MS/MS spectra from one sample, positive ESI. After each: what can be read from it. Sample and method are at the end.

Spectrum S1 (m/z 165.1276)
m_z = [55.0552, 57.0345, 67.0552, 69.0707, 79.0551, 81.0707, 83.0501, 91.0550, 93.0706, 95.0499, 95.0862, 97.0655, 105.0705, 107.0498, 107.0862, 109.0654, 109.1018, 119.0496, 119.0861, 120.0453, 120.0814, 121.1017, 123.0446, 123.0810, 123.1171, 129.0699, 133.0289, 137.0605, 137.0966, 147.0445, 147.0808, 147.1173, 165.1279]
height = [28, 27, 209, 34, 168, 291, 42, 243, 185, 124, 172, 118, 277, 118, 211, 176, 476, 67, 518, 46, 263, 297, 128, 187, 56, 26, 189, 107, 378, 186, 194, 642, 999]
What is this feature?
Precursor ion composition C11H17O+; no structure assigned. Observed at 12.0 min.
Peak formulas, by exact mass: 55.0552 = C4H7+; 57.0345 = C3H5O+; 67.0552 = C5H7+; 69.0707 = C5H9+; 79.0551 = C6H7+; 81.0707 = C6H9+; 83.0501 = C5H7O+; 91.0550 = C7H7+; 93.0706 = C7H9+; 95.0499 = C6H7O+; 95.0862 = C7H11+; 97.0655 = C6H9O+; 105.0705 = C8H9+; 107.0498 = C7H7O+; 107.0862 = C8H11+; 109.0654 = C7H9O+; 109.1018 = C8H13+; 119.0861 = C9H11+; 121.1017 = C9H13+; 123.0810 = C8H11O+; 123.1171 = C9H15+; 137.0966 = C9H13O+; 147.1173 = C11H15+; 165.1279 = precursor

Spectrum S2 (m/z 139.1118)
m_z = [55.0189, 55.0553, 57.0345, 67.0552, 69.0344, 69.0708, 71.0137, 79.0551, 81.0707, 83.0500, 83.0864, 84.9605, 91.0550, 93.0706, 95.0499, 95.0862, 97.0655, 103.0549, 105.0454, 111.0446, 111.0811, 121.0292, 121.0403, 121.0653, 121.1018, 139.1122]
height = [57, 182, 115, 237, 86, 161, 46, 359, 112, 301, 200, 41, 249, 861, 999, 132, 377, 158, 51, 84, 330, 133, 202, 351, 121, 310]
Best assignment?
The ion is C9H15O+. Confidence 1.00. Observed at 12.1 min.
Peak formulas, by exact mass: 55.0189 = C3H3O+; 55.0553 = C4H7+; 57.0345 = C3H5O+; 67.0552 = C5H7+; 69.0344 = C4H5O+; 69.0708 = C5H9+; 79.0551 = C6H7+; 81.0707 = C6H9+; 83.0500 = C5H7O+; 83.0864 = C6H11+; 91.0550 = C7H7+; 93.0706 = C7H9+; 95.0499 = C6H7O+; 95.0862 = C7H11+; 97.0655 = C6H9O+; 111.0811 = C7H11O+; 121.1018 = C9H13+; 139.1122 = precursor

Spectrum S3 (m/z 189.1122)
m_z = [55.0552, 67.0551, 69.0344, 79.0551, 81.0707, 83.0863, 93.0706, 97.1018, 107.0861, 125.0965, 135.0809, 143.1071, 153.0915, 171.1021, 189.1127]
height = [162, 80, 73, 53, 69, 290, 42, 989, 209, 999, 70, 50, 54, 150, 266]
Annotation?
Putatively Azelaic acid (C9H16O4, [M+H]+): C(CCCCC(=O)O)CCC(=O)O Lipid shorthand: FA 9:1;O2. Regioisomers cannot be ruled out by MS2. Class: Lipids and lipid-like molecules > Fatty Acyls. Observed at 12.1 min.
Peak formulas, by exact mass: 55.0552 = C4H7+; 67.0551 = C5H7+; 69.0344 = C4H5O+; 79.0551 = C6H7+; 81.0707 = C6H9+; 83.0863 = C6H11+; 93.0706 = C7H9+; 97.1018 = C7H13+; 107.0861 = C8H11+; 125.0965 = C8H13O+; 135.0809 = C9H11O+; 143.1071 = C8H15O2+; 153.0915 = C9H13O2+; 171.1021 = C9H15O3+; 189.1127 = precursor

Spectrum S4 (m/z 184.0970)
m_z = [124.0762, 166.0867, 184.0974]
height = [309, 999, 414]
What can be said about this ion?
The ion is C9H14NO3+. Confidence 1.00. Observed at 12.1 min.
Peak formulas, by exact mass: 124.0762 = C7H10NO+; 166.0867 = C9H12NO2+; 184.0974 = precursor

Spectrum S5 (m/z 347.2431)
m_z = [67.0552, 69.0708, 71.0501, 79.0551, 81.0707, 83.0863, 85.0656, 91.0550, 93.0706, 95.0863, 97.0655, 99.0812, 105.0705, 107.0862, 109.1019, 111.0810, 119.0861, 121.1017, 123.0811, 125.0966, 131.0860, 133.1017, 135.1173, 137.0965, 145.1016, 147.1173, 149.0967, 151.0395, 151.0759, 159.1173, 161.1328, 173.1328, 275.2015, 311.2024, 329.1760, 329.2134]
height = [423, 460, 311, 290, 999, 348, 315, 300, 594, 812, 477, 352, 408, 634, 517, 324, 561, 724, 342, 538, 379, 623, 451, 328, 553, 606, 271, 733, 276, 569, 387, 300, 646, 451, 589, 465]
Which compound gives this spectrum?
Ion C18H35O6+, likely [M+H]+ of C18H34O6; structure open. Confidence 0.94. Observed at 12.1 min.
Peak formulas, by exact mass: 67.0552 = C5H7+; 69.0708 = C5H9+; 71.0501 = C4H7O+; 79.0551 = C6H7+; 81.0707 = C6H9+; 83.0863 = C6H11+; 85.0656 = C5H9O+; 91.0550 = C7H7+; 93.0706 = C7H9+; 95.0863 = C7H11+; 97.0655 = C6H9O+; 99.0812 = C6H11O+; 105.0705 = C8H9+; 107.0862 = C8H11+; 109.1019 = C8H13+; 111.0810 = C7H11O+; 119.0861 = C9H11+; 121.1017 = C9H13+; 123.0811 = C8H11O+; 125.0966 = C8H13O+; 131.0860 = C10H11+; 133.1017 = C10H13+; 135.1173 = C10H15+; 137.0965 = C9H13O+; 145.1016 = C11H13+; 147.1173 = C11H15+; 149.0967 = C10H13O+; 151.0395 = C8H7O3+; 151.0759 = C9H11O2+; 159.1173 = C12H15+; 161.1328 = C12H17+; 173.1328 = C13H17+; 275.2015 = C18H27O2+

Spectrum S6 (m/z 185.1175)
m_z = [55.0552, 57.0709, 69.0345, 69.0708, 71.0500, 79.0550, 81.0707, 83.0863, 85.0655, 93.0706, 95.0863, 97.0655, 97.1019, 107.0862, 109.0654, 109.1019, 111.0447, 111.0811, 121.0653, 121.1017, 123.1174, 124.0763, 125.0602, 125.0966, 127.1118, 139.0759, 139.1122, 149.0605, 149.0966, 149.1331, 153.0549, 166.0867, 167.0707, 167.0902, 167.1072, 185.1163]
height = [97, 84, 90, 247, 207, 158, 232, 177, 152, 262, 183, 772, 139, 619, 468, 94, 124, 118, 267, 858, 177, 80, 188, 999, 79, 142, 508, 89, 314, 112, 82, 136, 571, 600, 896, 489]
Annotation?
Ion C10H17O3+, likely [M+H]+ of C10H16O3; structure open. Confidence 0.88. Observed at 12.1 min.
Peak formulas, by exact mass: 55.0552 = C4H7+; 57.0709 = C4H9+; 69.0345 = C4H5O+; 69.0708 = C5H9+; 71.0500 = C4H7O+; 79.0550 = C6H7+; 81.0707 = C6H9+; 83.0863 = C6H11+; 85.0655 = C5H9O+; 93.0706 = C7H9+; 95.0863 = C7H11+; 97.0655 = C6H9O+; 97.1019 = C7H13+; 107.0862 = C8H11+; 109.0654 = C7H9O+; 109.1019 = C8H13+; 111.0447 = C6H7O2+; 111.0811 = C7H11O+; 121.0653 = C8H9O+; 121.1017 = C9H13+; 123.1174 = C9H15+; 125.0602 = C7H9O2+; 125.0966 = C8H13O+; 127.1118 = C8H15O+; 139.0759 = C8H11O2+; 139.1122 = C9H15O+; 149.0966 = C10H13O+; 167.1072 = C10H15O2+; 185.1163 = precursor

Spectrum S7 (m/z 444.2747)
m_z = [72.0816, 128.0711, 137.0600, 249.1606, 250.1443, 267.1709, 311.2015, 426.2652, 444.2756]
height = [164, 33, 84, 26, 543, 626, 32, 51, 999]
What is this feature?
No confident match or formula. Observed at 12.1 min.

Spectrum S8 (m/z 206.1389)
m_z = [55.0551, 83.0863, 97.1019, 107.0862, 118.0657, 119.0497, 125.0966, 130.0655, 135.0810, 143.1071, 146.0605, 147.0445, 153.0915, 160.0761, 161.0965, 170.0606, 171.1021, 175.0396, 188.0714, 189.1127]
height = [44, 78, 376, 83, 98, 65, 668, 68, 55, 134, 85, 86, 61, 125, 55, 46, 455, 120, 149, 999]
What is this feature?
Ion C9H20NO4+, likely [M+NH4]+ of C9H16O4; structure open. Confidence 0.98. Observed at 12.1 min.
Peak formulas, by exact mass: 55.0551 = C4H7+; 83.0863 = C6H11+; 97.1019 = C7H13+; 107.0862 = C8H11+; 125.0966 = C8H13O+; 135.0810 = C9H11O+; 143.1071 = C8H15O2+; 153.0915 = C9H13O2+; 171.1021 = C9H15O3+; 189.1127 = C9H17O4+
Possible structures for C9H16O4 [M+NH4]+ (probability): Azelaic acid, O=C(O)CCCCCCCC(=O)O: 0.28; other: 0.72

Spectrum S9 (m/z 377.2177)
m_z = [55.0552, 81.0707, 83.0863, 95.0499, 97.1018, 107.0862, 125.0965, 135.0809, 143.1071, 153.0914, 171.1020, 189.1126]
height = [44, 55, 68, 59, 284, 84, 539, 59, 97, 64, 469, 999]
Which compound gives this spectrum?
The ion is C18H33O8+. Confidence 1.00. Observed at 12.1 min.
Peak formulas, by exact mass: 55.0552 = C4H7+; 81.0707 = C6H9+; 83.0863 = C6H11+; 95.0499 = C6H7O+; 97.1018 = C7H13+; 107.0862 = C8H11+; 125.0965 = C8H13O+; 135.0809 = C9H11O+; 143.1071 = C8H15O2+; 153.0914 = C9H13O2+; 171.1020 = C9H15O3+; 189.1126 = C9H17O4+

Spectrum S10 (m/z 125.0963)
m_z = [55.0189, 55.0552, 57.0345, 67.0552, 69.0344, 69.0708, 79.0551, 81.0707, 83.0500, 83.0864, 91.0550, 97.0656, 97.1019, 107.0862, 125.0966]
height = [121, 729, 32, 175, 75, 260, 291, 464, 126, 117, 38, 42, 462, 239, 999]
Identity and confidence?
The ion is C8H13O+. Confidence 1.00. Observed at 12.1 min.
Peak formulas, by exact mass: 55.0189 = C3H3O+; 55.0552 = C4H7+; 57.0345 = C3H5O+; 67.0552 = C5H7+; 69.0344 = C4H5O+; 69.0708 = C5H9+; 79.0551 = C6H7+; 81.0707 = C6H9+; 83.0500 = C5H7O+; 83.0864 = C6H11+; 91.0550 = C7H7+; 97.0656 = C6H9O+; 97.1019 = C7H13+; 107.0862 = C8H11+; 125.0966 = precursor

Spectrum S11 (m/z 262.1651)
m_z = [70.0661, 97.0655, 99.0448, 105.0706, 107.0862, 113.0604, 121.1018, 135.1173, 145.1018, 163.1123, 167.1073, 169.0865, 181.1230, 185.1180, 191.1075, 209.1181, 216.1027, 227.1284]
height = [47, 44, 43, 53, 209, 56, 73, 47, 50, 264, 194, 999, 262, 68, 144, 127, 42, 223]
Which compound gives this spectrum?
Ion C12H24NO5+, likely [M+NH4]+ of C12H20O5; structure open. Confidence 0.98. Observed at 12.2 min.
Peak formulas, by exact mass: 97.0655 = C6H9O+; 99.0448 = C5H7O2+; 105.0706 = C8H9+; 107.0862 = C8H11+; 113.0604 = C6H9O2+; 121.1018 = C9H13+; 135.1173 = C10H15+; 145.1018 = C11H13+; 163.1123 = C11H15O+; 167.1073 = C10H15O2+; 169.0865 = C9H13O3+; 181.1230 = C11H17O2+; 185.1180 = C10H17O3+; 191.1075 = C12H15O2+; 209.1181 = C12H17O3+; 227.1284 = C12H19O4+

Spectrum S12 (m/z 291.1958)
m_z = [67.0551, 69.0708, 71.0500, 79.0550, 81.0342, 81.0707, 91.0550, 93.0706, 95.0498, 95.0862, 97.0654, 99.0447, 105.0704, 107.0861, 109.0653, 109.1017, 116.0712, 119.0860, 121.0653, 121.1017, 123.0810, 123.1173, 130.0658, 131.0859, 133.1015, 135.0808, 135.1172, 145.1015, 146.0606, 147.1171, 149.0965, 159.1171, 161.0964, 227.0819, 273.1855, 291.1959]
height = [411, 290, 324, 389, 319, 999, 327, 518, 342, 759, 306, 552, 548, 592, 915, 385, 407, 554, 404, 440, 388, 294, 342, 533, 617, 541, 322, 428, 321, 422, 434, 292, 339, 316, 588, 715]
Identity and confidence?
The ion is C18H27O3+. Confidence 1.00. Observed at 12.2 min.
Peak formulas, by exact mass: 67.0551 = C5H7+; 69.0708 = C5H9+; 71.0500 = C4H7O+; 79.0550 = C6H7+; 81.0342 = C5H5O+; 81.0707 = C6H9+; 91.0550 = C7H7+; 93.0706 = C7H9+; 95.0498 = C6H7O+; 95.0862 = C7H11+; 97.0654 = C6H9O+; 99.0447 = C5H7O2+; 105.0704 = C8H9+; 107.0861 = C8H11+; 109.0653 = C7H9O+; 109.1017 = C8H13+; 119.0860 = C9H11+; 121.0653 = C8H9O+; 121.1017 = C9H13+; 123.0810 = C8H11O+; 123.1173 = C9H15+; 131.0859 = C10H11+; 133.1015 = C10H13+; 135.0808 = C9H11O+; 135.1172 = C10H15+; 145.1015 = C11H13+; 147.1171 = C11H15+; 149.0965 = C10H13O+; 159.1171 = C12H15+; 161.0964 = C11H13O+; 273.1855 = C18H25O2+; 291.1959 = precursor

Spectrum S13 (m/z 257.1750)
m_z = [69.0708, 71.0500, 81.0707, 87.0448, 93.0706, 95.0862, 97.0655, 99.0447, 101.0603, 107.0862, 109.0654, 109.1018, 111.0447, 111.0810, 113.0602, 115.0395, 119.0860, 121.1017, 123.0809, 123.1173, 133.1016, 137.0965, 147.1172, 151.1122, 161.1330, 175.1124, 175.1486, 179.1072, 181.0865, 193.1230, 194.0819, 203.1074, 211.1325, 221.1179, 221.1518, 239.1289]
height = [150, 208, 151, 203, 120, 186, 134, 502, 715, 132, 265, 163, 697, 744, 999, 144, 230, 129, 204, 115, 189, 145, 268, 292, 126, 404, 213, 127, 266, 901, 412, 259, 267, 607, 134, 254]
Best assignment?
The ion is C14H25O4+. Another ion of the same compound would help confirm this. Confidence 0.98. Observed at 12.2 min.
Peak formulas, by exact mass: 69.0708 = C5H9+; 71.0500 = C4H7O+; 81.0707 = C6H9+; 87.0448 = C4H7O2+; 93.0706 = C7H9+; 95.0862 = C7H11+; 97.0655 = C6H9O+; 99.0447 = C5H7O2+; 101.0603 = C5H9O2+; 107.0862 = C8H11+; 109.0654 = C7H9O+; 109.1018 = C8H13+; 111.0447 = C6H7O2+; 111.0810 = C7H11O+; 113.0602 = C6H9O2+; 115.0395 = C5H7O3+; 119.0860 = C9H11+; 121.1017 = C9H13+; 123.0809 = C8H11O+; 123.1173 = C9H15+; 133.1016 = C10H13+; 137.0965 = C9H13O+; 147.1172 = C11H15+; 151.1122 = C10H15O+; 161.1330 = C12H17+; 175.1124 = C12H15O+; 175.1486 = C13H19+; 179.1072 = C11H15O2+; 193.1230 = C12H17O2+

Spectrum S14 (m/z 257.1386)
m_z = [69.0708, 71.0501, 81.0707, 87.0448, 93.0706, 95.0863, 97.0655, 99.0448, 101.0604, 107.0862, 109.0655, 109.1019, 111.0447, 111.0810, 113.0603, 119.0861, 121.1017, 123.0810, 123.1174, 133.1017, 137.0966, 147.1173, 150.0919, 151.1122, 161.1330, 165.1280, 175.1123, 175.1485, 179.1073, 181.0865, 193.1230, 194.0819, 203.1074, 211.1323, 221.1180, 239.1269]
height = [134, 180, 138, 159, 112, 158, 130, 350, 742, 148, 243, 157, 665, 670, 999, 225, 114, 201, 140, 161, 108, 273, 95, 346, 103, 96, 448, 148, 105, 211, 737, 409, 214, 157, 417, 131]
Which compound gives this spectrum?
Ion C13H21O5+, likely [M+H]+ of C13H20O5; structure open. Confidence 0.84. Observed at 12.2 min.
Peak formulas, by exact mass: 69.0708 = C5H9+; 71.0501 = C4H7O+; 81.0707 = C6H9+; 87.0448 = C4H7O2+; 93.0706 = C7H9+; 95.0863 = C7H11+; 97.0655 = C6H9O+; 99.0448 = C5H7O2+; 101.0604 = C5H9O2+; 107.0862 = C8H11+; 109.0655 = C7H9O+; 109.1019 = C8H13+; 111.0447 = C6H7O2+; 111.0810 = C7H11O+; 113.0603 = C6H9O2+; 119.0861 = C9H11+; 121.1017 = C9H13+; 123.0810 = C8H11O+; 123.1174 = C9H15+; 133.1017 = C10H13+; 137.0966 = C9H13O+; 147.1173 = C11H15+; 151.1122 = C10H15O+; 161.1330 = C12H17+; 165.1280 = C11H17O+; 175.1123 = C12H15O+; 179.1073 = C11H15O2+; 181.0865 = C10H13O3+; 193.1230 = C12H17O2+; 203.1074 = C13H15O2+; 221.1180 = C13H17O3+
Possible structures for C13H20O5 [M+H]+ (probability): CC1CC(C)(C2OC(=O)C(C)C(O)C2C)OC1=O: 0.10; other: 0.90

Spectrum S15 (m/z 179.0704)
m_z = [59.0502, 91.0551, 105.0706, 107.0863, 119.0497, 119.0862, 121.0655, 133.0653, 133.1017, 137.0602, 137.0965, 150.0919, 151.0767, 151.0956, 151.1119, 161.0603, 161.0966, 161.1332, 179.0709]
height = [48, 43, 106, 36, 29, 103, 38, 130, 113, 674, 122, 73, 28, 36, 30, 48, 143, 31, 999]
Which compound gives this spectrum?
The ion is C10H11O3+. Confidence 1.00. Observed at 12.2 min.
Peak formulas, by exact mass: 59.0502 = C3H7O+; 91.0551 = C7H7+; 105.0706 = C8H9+; 107.0863 = C8H11+; 119.0497 = C8H7O+; 121.0655 = C8H9O+; 133.0653 = C9H9O+; 137.0602 = C8H9O2+; 151.0767 = C9H11O2+; 161.0603 = C10H9O2+; 179.0709 = precursor

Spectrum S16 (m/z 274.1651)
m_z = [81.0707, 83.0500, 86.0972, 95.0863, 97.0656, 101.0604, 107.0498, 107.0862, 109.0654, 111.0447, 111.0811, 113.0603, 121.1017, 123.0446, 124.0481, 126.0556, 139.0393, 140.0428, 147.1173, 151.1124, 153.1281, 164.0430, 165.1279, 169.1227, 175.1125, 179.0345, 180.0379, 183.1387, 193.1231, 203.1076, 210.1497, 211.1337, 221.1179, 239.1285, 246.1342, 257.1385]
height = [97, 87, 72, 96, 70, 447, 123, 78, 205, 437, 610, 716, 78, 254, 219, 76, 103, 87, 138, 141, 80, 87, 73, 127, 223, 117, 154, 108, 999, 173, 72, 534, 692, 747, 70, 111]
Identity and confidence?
The ion is C13H24NO5+. Confidence 1.00. Observed at 12.2 min.
Peak formulas, by exact mass: 81.0707 = C6H9+; 83.0500 = C5H7O+; 95.0863 = C7H11+; 97.0656 = C6H9O+; 101.0604 = C5H9O2+; 107.0498 = C7H7O+; 107.0862 = C8H11+; 109.0654 = C7H9O+; 111.0447 = C6H7O2+; 111.0811 = C7H11O+; 113.0603 = C6H9O2+; 121.1017 = C9H13+; 123.0446 = C7H7O2+; 139.0393 = C7H7O3+; 147.1173 = C11H15+; 151.1124 = C10H15O+; 153.1281 = C10H17O+; 165.1279 = C11H17O+; 169.1227 = C10H17O2+; 175.1125 = C12H15O+; 183.1387 = C11H19O2+; 193.1231 = C12H17O2+; 203.1076 = C13H15O2+; 210.1497 = C12H20NO2+; 211.1337 = C12H19O3+; 221.1179 = C13H17O3+; 239.1285 = C13H19O4+; 246.1342 = C11H20NO5+; 257.1385 = C13H21O5+

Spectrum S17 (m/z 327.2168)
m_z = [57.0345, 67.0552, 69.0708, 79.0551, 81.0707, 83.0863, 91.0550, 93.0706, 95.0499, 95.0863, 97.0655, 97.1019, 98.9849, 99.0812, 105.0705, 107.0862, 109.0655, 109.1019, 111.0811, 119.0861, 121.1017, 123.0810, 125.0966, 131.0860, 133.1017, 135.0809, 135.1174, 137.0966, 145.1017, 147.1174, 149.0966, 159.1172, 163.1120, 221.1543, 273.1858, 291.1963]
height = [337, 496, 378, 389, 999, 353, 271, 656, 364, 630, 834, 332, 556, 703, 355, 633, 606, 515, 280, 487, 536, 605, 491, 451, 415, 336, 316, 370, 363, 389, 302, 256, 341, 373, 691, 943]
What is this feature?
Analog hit: FA 18:2;O3 | [M+H-H2O]+ | delta +15.9949 | +O. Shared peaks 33, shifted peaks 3. Ion formula C18H31O5+. The formula is firmer than the structure. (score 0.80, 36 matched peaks). Observed at 12.2 min.
Peak formulas, by exact mass: 67.0552 = C5H7+; 69.0708 = C5H9+; 79.0551 = C6H7+; 81.0707 = C6H9+; 83.0863 = C6H11+; 91.0550 = C7H7+; 93.0706 = C7H9+; 95.0499 = C6H7O+; 95.0863 = C7H11+; 97.0655 = C6H9O+; 97.1019 = C7H13+; 99.0812 = C6H11O+; 105.0705 = C8H9+; 107.0862 = C8H11+; 109.0655 = C7H9O+; 109.1019 = C8H13+; 111.0811 = C7H11O+; 119.0861 = C9H11+; 121.1017 = C9H13+; 123.0810 = C8H11O+; 125.0966 = C8H13O+; 131.0860 = C10H11+; 133.1017 = C10H13+; 135.0809 = C9H11O+; 135.1174 = C10H15+; 137.0966 = C9H13O+; 145.1017 = C11H13+; 147.1174 = C11H15+; 149.0966 = C10H13O+; 159.1172 = C12H15+; 163.1120 = C11H15O+; 273.1858 = C18H25O2+; 291.1963 = C18H27O3+

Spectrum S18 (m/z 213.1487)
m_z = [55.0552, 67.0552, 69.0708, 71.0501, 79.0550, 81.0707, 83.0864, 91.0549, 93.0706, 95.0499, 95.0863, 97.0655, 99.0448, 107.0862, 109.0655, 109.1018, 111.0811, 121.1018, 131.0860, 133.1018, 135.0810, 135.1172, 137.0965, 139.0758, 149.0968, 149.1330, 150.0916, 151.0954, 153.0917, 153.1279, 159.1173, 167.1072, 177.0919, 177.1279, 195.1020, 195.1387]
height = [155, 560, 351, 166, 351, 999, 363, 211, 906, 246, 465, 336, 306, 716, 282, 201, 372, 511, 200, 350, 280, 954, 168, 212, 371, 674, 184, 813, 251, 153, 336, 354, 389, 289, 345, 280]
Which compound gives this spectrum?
The ion is C12H21O3+. Confidence 1.00. Observed at 12.2 min.
Peak formulas, by exact mass: 55.0552 = C4H7+; 67.0552 = C5H7+; 69.0708 = C5H9+; 71.0501 = C4H7O+; 79.0550 = C6H7+; 81.0707 = C6H9+; 83.0864 = C6H11+; 91.0549 = C7H7+; 93.0706 = C7H9+; 95.0499 = C6H7O+; 95.0863 = C7H11+; 97.0655 = C6H9O+; 99.0448 = C5H7O2+; 107.0862 = C8H11+; 109.0655 = C7H9O+; 109.1018 = C8H13+; 111.0811 = C7H11O+; 121.1018 = C9H13+; 131.0860 = C10H11+; 133.1018 = C10H13+; 135.0810 = C9H11O+; 135.1172 = C10H15+; 137.0965 = C9H13O+; 139.0758 = C8H11O2+; 149.0968 = C10H13O+; 149.1330 = C11H17+; 153.0917 = C9H13O2+; 153.1279 = C10H17O+; 159.1173 = C12H15+; 167.1072 = C10H15O2+; 177.1279 = C12H17O+; 195.1387 = C12H19O2+

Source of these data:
Species: Mus musculus
MS platform: Q-Exactive
Study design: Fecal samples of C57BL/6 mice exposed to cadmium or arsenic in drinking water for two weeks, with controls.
Strain: C57BL/6
Method: nanoLC Q-Exactive positive DDA
Material: feces
Medium: drinking water
Time: 2 weeks exposure
Data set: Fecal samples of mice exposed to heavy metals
